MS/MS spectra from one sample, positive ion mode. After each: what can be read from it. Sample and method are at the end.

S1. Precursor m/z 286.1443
112.076 -> I=6.3 C6H10NO+ (piece *C(=O)N1CCCCC1)
115.053 -> I=100.0 C9H7+
135.044 -> I=55.4 C8H7O2+
143.049 -> I=78.0 C10H7O+
144.055 -> I=5.7
159.045 -> I=15.3
171.045 -> I=37.5
173.060 -> I=11.3 C11H9O2+ (piece *C=CC=Cc1ccc2c(c1)OCO2)
201.055 -> I=88.0 C12H9O3+ (piece *C(=O)C=CC=Cc1ccc2c(c1)OCO2)
202.061 -> I=12.7
Result: Piperine, C17H19NO3, [M+H]+, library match (level 2). SMILES O=C(C=CC=Cc1ccc2c(c1)OCO2)N1CCCCC1. Class: Alkaloids and derivatives. Retention time: 9.9 min.

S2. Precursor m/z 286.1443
115.053 -> I=100.0 C9H7+
116.055 -> I=10.7
117.069 -> I=9.2 C9H9+
135.043 -> I=63.7 C8H7O2+
143.048 -> I=53.4 C10H7O+
159.042 -> I=10.0 C10H7O2+
171.043 -> I=45.9 C11H7O2+
173.055 -> I=13.1
201.055 -> I=88.5 C12H9O3+ (piece *C(=O)C=CC=Cc1ccc2c(c1)OCO2)
202.058 -> I=9.0
Result: Putatively Piperine (C17H19NO3, [M+H]+): C1CCN(C(=O)C=CC=Cc2ccc3c(c2)OCO3)CC1. Belongs to Alkaloids and derivatives. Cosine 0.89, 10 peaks. Retention time: 9.9 min.

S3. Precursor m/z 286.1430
112.073 -> I=8.3
115.052 -> I=100.0 C9H7+
135.042 -> I=43.1 C8H7O2+
135.048 -> I=23.7
143.050 -> I=45.8 C10H7O+
144.054 -> I=7.9
159.043 -> I=12.9 C10H7O2+
171.044 -> I=25.2 C11H7O2+
201.055 -> I=78.3 C12H9O3+ (piece *C(=O)C=CC=Cc1ccc2c(c1)OCO2)
202.056 -> I=11.3
Result: Level 2: Piperine | C17H19NO3 | [M+H]+ | O=C(C=CC=Cc1ccc2c(c1)OCO2)N1CCCCC1. Class: Alkaloids and derivatives. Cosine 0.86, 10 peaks. Retention time: 9.9 min.

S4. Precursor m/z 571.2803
112.075 -> I=10.9 C6H10NO+
115.054 -> I=6.2 C9H7+
135.044 -> I=17.1 C8H7O2+
143.048 -> I=8.2 C10H7O+
171.045 -> I=9.0
173.060 -> I=5.6 C11H9O2+
201.055 -> I=100.0 C12H9O3+
202.057 -> I=14.7
286.143 -> I=38.7 C17H20NO3+
287.147 -> I=6.9
Result: Composition C34H39N2O6+; not identified further. Class: Benzodioxoles. Confidence 1.00. Retention time: 9.9 min.
Ranked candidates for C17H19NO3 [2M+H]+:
- Piperine, O=C(C=CC=Cc1ccc2c(c1)OCO2)N1CCCCC1 (0.30)
- not listed (0.70)

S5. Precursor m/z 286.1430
112.069 -> I=7.3
112.075 -> I=7.8 C6H10NO+ (piece *C(=O)N1CCCCC1)
115.053 -> I=98.2 C9H7+
116.057 -> I=8.4
135.045 -> I=60.7
143.048 -> I=59.8 C10H7O+
171.043 -> I=39.5 C11H7O2+
173.061 -> I=18.9
201.054 -> I=100.0 C12H9O3+ (piece *C(=O)C=CC=Cc1ccc2c(c1)OCO2)
202.055 -> I=10.3
Result: C17H19NO3, seen as [M+H]+. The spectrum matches Piperine, N1(C(=O)C=CC=Cc2ccc3c(c2)OCO3)CCCCC1 (MSI level 2). (Alkaloids and derivatives). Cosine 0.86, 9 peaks. Retention time: 9.9 min.

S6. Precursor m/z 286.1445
112.075 -> I=13.2 C6H10NO+
115.053 -> I=100.0 C9H7+
135.044 -> I=70.5 C8H7O2+
143.048 -> I=52.2 C10H7O+
159.045 -> I=15.3
171.044 -> I=36.1 C11H7O2+
173.059 -> I=13.2 C11H9O2+
201.052 -> I=65.2 C12H9O3+ loss of C5H11N
201.061 -> I=23.1
202.059 -> I=12.9
Result: Level 3: C17H19NO3 | [M+H]+ | Piperine or isomer | O=C(C=CC=Cc1ccc2c(c1)OCO2)N1CCCCC1. Compound class: Alkaloids and derivatives. Retention time: 9.9 min.

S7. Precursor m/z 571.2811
112.074 -> I=19.1 C6H10NO+
115.055 -> I=5.1
135.041 -> I=25.1
143.048 -> I=5.7 C10H7O+
159.042 -> I=5.2 C10H7O2+
192.100 -> I=6.9 C11H14NO2+
201.054 -> I=100.0 C12H9O3+
202.055 -> I=6.8
286.143 -> I=35.3 C17H20NO3+
333.077 -> I=6.1
Result: Composition C34H39N2O6+; not identified further. Class: Benzodioxoles. Confidence 1.00. Retention time: 10.0 min.
Ranked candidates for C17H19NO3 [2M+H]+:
- Piperine, O=C(C=CC=Cc1ccc2c(c1)OCO2)N1CCCCC1 (0.30)
- O=C(C=CC=Cc1ccc2c(c1)COO2)N1CCCCC1 (0.05)
- O=C(C=CC=Cc1cccc2c1OCO2)N1CCCCC1 (0.04)
- not listed (0.61)

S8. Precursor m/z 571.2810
112.074 -> I=33.9
135.044 -> I=28.7 C8H7O2+
143.050 -> I=9.0
192.102 -> I=16.9 C11H14NO2+
201.054 -> I=100.0 C12H9O3+
202.057 -> I=16.0
286.142 -> I=38.5 C17H20NO3+
331.099 -> I=12.0
359.093 -> I=11.5
373.104 -> I=7.2 C23H17O5+
Result: Composition C34H39N2O6+; not identified further. Class: Benzodioxoles. Confidence 1.00. Retention time: 10.0 min.
Ranked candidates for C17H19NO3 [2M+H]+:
- Piperine, O=C(C=CC=Cc1ccc2c(c1)OCO2)N1CCCCC1 (0.30)
- O=C(C=CC=Cc1ccc2c(c1)COO2)N1CCCCC1 (0.05)
- O=C(C=CC=Cc1cccc2c1OCO2)N1CCCCC1 (0.04)
- not listed (0.61)

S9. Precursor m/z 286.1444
112.075 -> I=9.8 C6H10NO+
115.053 -> I=100.0 C9H7+
135.043 -> I=77.9 C8H7O2+
138.088 -> I=14.6
143.049 -> I=57.1 C10H7O+
159.045 -> I=12.1
171.043 -> I=37.3 C11H7O2+
173.057 -> I=17.9 C11H9O2+
201.053 -> I=75.4 C12H9O3+ loss of C5H11N
201.060 -> I=27.6
Result: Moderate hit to Piperine, c12ccc(C=CC=CC(=O)N3CCCCC3)cc1OCO2; C17H19NO3 as [M+H]+. The formula is firmer than the structure. (Alkaloids and derivatives). Retention time: 10.0 min.

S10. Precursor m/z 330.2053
131.048 -> I=24.3 C9H7O+
135.042 -> I=100.0 C8H7O2+
136.046 -> I=11.4
157.064 -> I=14.6 C11H9O+
161.058 -> I=38.5 C10H9O2+
171.115 -> I=10.6 C13H15+
173.059 -> I=10.0 C11H9O2+
187.072 -> I=15.0
199.114 -> I=20.8
229.122 -> I=59.9 C15H17O2+
Result: Composition C20H28NO3+; not identified further. Class: Benzodioxoles. Confidence 1.00. Retention time: 10.2 min.

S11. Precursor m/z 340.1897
128.061 -> I=23.0
129.070 -> I=81.9 C10H9+
130.075 -> I=9.4
138.091 -> I=11.1 C8H12NO+
145.064 -> I=7.0 C10H9O+
157.063 -> I=100.0 C11H9O+
158.070 -> I=8.5
166.120 -> I=6.4
187.074 -> I=82.9 C12H11O2+
188.076 -> I=8.4
Result: Composition C21H26NO3+; not identified further. Class: Benzodioxoles. Confidence 0.98. Retention time: 10.2 min.

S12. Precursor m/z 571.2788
112.074 -> I=70.4 C6H10NO+
135.043 -> I=27.9 C8H7O2+
169.064 -> I=11.6 C12H9O+
175.039 -> I=29.8 C10H7O3+
201.055 -> I=100.0 C12H9O3+
202.057 -> I=18.7
260.128 -> I=19.1 C15H18NO3+
284.128 -> I=12.2 C17H18NO3+
286.143 -> I=42.8 C17H20NO3+
458.197 -> I=12.0
Result: Composition C34H39N2O6+; not identified further. Class: Benzodioxoles. Confidence 1.00. Retention time: 10.3 min.
Ranked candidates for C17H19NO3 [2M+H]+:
- Piperine, O=C(C=CC=Cc1ccc2c(c1)OCO2)N1CCCCC1 (0.30)
- O=C(C=CC=Cc1ccc2c(c1)COO2)N1CCCCC1 (0.05)
- O=C(C=CC=Cc1cccc2c1OCO2)N1CCCCC1 (0.04)
- not listed (0.61)

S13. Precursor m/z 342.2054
103.053 -> I=8.9 C8H7+
112.074 -> I=9.8 C6H10NO+ (piece *C(=O)N1CCCCC1)
131.049 -> I=22.4 C9H7O+
135.043 -> I=100.0 C8H7O2+
136.047 -> I=7.8
138.091 -> I=13.6 C8H12NO+ (piece *C=CC(=O)N1CCCCC1)
161.059 -> I=22.0 C10H9O2+ (piece *CC=Cc1ccc2c(c1)OCO2)
187.075 -> I=8.0 C12H11O2+
199.111 -> I=12.6 C14H15O+
229.122 -> I=28.5 C15H17O2+ (piece *C=CCCCCC=Cc1ccc2c(c1)OCO2)
Result: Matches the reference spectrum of Pipernonaline. Formula C21H27NO3, ion [M+H]+, structure C(=CC(=O)N1CCCCC1)CCCCC=Cc1ccc2c(c1)OCO2. Compound class: Organoheterocyclic compounds > Benzodioxoles. Retention time: 10.8 min.

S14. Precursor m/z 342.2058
112.074 -> I=9.1 C6H10NO+
129.069 -> I=8.2 C10H9+
131.047 -> I=21.5 C9H7O+
135.044 -> I=100.0 C8H7O2+
136.044 -> I=8.0
138.090 -> I=12.5 C8H12NO+
157.064 -> I=9.9 C11H9O+
161.060 -> I=24.1 C10H9O2+
199.112 -> I=11.6 C14H15O+
229.125 -> I=21.9
Result: [M+H]+ of C21H27NO3. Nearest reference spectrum Pipernonaline, O=C(C=CCCCCC=Cc1ccc2c(c1)OCO2)N1CCCCC1; the fit is partial, so an isomer is as likely. Compound class: Organoheterocyclic compounds / Benzodioxoles. Retention time: 10.9 min.

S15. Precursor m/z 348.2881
105.068 -> I=100.0 C8H9+
107.050 -> I=40.1
107.085 -> I=66.6 C8H11+
109.098 -> I=31.6
119.086 -> I=50.2 C9H11+
121.099 -> I=45.1 C9H13+
131.087 -> I=22.1
133.102 -> I=20.6
142.158 -> I=22.4 C9H20N+
262.216 -> I=24.1 C17H28NO+ loss of C5H10O
Result: Composition C22H38NO2+; not identified further. Confidence 1.00. Retention time: 11.4 min.

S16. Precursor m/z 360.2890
105.070 -> I=33.7 C8H9+
107.084 -> I=28.4 C8H11+
112.074 -> I=100.0 C6H10NO+
119.085 -> I=24.2 C9H11+
124.109 -> I=17.1
133.102 -> I=15.2 C10H13+
138.090 -> I=30.6 C8H12NO+
274.216 -> I=20.5 C18H28NO+ loss of C5H10O
292.229 -> I=25.4
360.287 -> I=27.6 precursor
Result: Composition C23H38NO2+; not identified further. Confidence 0.94. Retention time: 12.0 min.

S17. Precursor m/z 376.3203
105.068 -> I=100.0 C8H9+
107.047 -> I=69.1 C7H7O+
107.083 -> I=51.3
109.102 -> I=34.0
110.059 -> I=29.7 C6H8NO+
119.086 -> I=68.1 C9H11+
121.100 -> I=59.2 C9H13+
131.085 -> I=28.7 C10H11+
133.100 -> I=74.7 C10H13+
135.115 -> I=39.0 C10H15+
Result: Composition C24H42NO2+; not identified further. Confidence 0.98. Retention time: 12.6 min.

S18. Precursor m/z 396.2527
103.053 -> I=10.3 C8H7+
112.075 -> I=25.8 C6H10NO+
117.069 -> I=5.2 C9H9+
131.049 -> I=36.3 C9H7O+
135.043 -> I=100.0 C8H7O2+
136.046 -> I=7.8
161.058 -> I=11.4 C10H9O2+
173.058 -> I=5.1 C11H9O2+
187.079 -> I=4.4
396.252 -> I=7.9 precursor
Result: C25H33NO3, [M+H]+: Piperchabamide c or an isomer (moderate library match). O=C(C=CC=CCCCCCCC=Cc1ccc2c(c1)OCO2)N1CCCCC1 Chain isomers are possible. Compound class: Benzodioxoles. Retention time: 12.9 min.

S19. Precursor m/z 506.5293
102.090 -> I=2.4
109.100 -> I=2.9
111.117 -> I=4.1 C8H15+
239.237 -> I=2.8
256.263 -> I=21.3 C16H34NO+
257.268 -> I=4.7
268.299 -> I=100.0 C18H38N+
269.303 -> I=21.4
364.222 -> I=3.4
506.532 -> I=20.2 precursor
Result: Likely formula C34H67NO ([M+H]+, ion C34H68NO+). Class: Fatty Acyls. Confidence 0.97. Retention time: 14.7 min.
Ranked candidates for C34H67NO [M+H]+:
- N-[(Z)-octadec-9-enyl]hexadecanamide, CCCCCCCCC=CCCCCCCCCNC(=O)CCCCCCCCCCCCCCC (0.51)
- not listed (0.49)

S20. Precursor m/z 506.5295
109.100 -> I=4.6 C8H13+
111.117 -> I=3.4
123.118 -> I=3.2
198.221 -> I=3.4
256.263 -> I=26.9 C16H34NO+
257.269 -> I=6.0
268.300 -> I=100.0 C18H38N+
269.302 -> I=23.4
356.333 -> I=3.9
506.536 -> I=15.6
Result: Likely formula C34H67NO ([M+H]+, ion C34H68NO+). Class: Fatty Acyls. Confidence 0.97. Retention time: 15.3 min.
Ranked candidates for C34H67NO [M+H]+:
- N-[(Z)-octadec-9-enyl]hexadecanamide, CCCCCCCCC=CCCCCCCCCNC(=O)CCCCCCCCCCCCCCC (0.51)
- not listed (0.49)

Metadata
Instrument: Xevo G2 Q-Tof
Sample metadata: material: plant; method: positive ion mode, Xevo G2 Q-TOF, C18 LC-MS/MS; extract: methanol extract
Dataset: LC-MS/MS data from 337 Medicinal Plants listed in Korean Pharmacopeia
MassIVE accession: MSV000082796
